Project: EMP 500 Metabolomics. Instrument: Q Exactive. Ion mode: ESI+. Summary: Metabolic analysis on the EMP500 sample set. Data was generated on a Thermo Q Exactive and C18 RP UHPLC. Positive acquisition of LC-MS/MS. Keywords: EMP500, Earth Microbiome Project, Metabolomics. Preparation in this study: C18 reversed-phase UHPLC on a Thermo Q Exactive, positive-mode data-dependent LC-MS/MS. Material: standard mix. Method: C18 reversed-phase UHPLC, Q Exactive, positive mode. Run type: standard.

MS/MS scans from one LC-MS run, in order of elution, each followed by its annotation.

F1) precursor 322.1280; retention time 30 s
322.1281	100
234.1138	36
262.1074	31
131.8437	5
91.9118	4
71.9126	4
Assigned ions: 262.1074 C14H16NO4+, 234.1138 C13H16NO3+. Composition C16H20NO6+; not identified further. Estimated probability 0.93.
Structure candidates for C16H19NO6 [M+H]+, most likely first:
  CCC(C(=O)OC)N1C(=O)C(C)Oc2c(OC)cc(C=O)cc21 0.15
  COc1cc(C=O)cc2c1OC(C(C)C)C(=O)N2CCC(=O)O 0.05
  COC(=O)C(C)c1c(=O)[nH]c(OC)c2cc(OC)c(OC)cc12 0.04
  COC(=O)C(C)N1C(=O)C(C)(C)Oc2c(OC)cc(C=O)cc21 0.04
  CCC1Oc2c(OC)cc(C=O)cc2N(C(C)C(=O)OC)C1=O 0.04
  other 0.68

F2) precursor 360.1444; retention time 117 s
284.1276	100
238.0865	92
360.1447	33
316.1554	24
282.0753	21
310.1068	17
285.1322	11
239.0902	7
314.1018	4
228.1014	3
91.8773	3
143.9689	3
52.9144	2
Likely formula C19H21NO6 ([M+H]+, ion C19H22NO6+). Estimated probability 0.97.

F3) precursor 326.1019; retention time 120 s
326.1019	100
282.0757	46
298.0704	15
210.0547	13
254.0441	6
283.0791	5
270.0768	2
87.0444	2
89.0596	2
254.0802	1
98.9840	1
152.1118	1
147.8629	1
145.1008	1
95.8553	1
Composition C18H16NO5+; not identified further. Estimated probability 0.95.

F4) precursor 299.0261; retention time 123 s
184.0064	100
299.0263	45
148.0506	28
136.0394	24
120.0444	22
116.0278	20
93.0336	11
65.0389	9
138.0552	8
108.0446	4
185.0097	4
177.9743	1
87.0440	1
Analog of sulfamethizole (Cc1nnc(NS(=O)(=O)c2ccc(N)cc2)s1); mass difference +27.9949, +CO. Likely C10H10N4O3S2, observed as [M+H]+. The formula is firmer than the structure.

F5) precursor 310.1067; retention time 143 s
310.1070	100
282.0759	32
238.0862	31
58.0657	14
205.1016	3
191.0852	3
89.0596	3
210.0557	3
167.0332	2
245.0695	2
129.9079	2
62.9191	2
Main product ions: 282.0759 C16H12NO4+, 238.0862 C15H12NO2+, 58.0657 C3H8N+. Ion formula probably C18H16NO4+. Estimated probability 0.62.

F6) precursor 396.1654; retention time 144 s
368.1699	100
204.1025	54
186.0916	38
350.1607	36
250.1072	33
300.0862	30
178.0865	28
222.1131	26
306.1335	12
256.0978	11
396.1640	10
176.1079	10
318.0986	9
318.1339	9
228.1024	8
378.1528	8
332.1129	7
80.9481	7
Peaks explained: 368.1699 C18H26NO7+, 204.1025 C12H14NO2+, 186.0916 C12H12NO+. Likely formula C19H25NO8 ([M+H]+, ion C19H26NO8+). Estimated probability 0.86.

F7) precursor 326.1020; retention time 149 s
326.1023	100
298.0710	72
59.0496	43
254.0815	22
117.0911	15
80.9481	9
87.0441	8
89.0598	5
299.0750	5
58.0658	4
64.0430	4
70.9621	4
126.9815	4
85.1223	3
Assigned ions: 298.0710 C16H12NO5+, 254.0815 C15H12NO3+, 87.0441 C4H7O2+, 59.0496 C3H7O+, 58.0658 C3H8N+. Likely formula C18H15NO5 ([M+H]+, ion C18H16NO5+). Estimated probability 0.77.

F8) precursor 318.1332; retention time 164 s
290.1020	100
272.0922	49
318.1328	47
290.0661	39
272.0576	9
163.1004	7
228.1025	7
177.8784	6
Peaks explained: 290.1020 C15H16NO5+, 272.0922 C15H14NO4+, 228.1025 C14H14NO2+. Likely formula C17H19NO5 ([M+H]+, ion C17H20NO5+). Estimated probability 0.94.

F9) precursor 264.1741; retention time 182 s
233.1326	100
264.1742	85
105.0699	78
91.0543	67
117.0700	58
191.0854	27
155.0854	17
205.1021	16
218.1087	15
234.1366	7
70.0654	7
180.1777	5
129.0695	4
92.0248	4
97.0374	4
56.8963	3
Neutral losses: CH5N (methylamine) to 233.1326. Marker ions: 91.0543 benzyl/tropylium. [M+H]+ of Nortriptyline (C19H21N); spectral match. c12ccccc1CCc1ccccc1C2=CCCNC. (Dibenzocycloheptenes)

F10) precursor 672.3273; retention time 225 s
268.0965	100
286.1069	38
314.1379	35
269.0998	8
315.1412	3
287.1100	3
Unknown.

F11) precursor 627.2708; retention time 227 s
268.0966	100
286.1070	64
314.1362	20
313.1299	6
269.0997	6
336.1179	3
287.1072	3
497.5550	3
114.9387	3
Fragment formulas: 313.1299 C15H21O7+, 286.1070 C16H16NO4+, 268.0966 C16H14NO3+. Composition C36H39N2O8+; not identified further. Class: Coumarins and derivatives. Estimated probability 0.99.
Structure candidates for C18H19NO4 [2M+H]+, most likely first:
  Coumarin 314, CCOC(=O)c1cc2cc3c4c(c2oc1=O)CCCN4CCC3 0.30
  other 0.70

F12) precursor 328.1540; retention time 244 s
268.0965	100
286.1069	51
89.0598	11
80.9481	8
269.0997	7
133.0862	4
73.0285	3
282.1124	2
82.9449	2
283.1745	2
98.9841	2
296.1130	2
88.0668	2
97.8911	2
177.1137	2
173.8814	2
Fragments: 286.1069 C16H16NO4+, 268.0965 C16H14NO3+. Likely formula C19H21NO4 ([M+H]+, ion C19H22NO4+). Estimated probability 0.96.
Structure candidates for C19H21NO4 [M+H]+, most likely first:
  CC(C)OC(=O)c1cc2cc3c4c(c2oc1=O)CCCN4CCC3 0.46
  CCCOC(=O)c1cc2cc3c4c(c2oc1=O)CCCN4CCC3 (in silico) 0.03
  other 0.51
